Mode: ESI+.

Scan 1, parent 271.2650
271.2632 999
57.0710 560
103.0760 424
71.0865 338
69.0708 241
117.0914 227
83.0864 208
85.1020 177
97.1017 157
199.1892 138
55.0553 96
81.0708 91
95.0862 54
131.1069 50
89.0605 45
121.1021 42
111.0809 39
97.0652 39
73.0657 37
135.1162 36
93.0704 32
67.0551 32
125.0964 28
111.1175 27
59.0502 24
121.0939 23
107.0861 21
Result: Likely formula C17H34O2 ([M+H]+, ion C17H35O2+). Class: Fatty Acyls. (p = 0.98). Observed at 58.1 min.
Structure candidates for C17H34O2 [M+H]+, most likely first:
  Methyl hexadecanoate, CCCCCCCCCCCCCCCC(=O)OC, p=0.38
  other, p=0.62

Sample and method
Organism: Streptomyces coelicolor
MS platform: Diones UltiMate 3000
Preparation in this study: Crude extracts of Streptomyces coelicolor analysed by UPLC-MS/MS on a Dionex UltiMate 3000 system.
Project: Streptomyces data August 2019
Tags: Streptomyces
Accession: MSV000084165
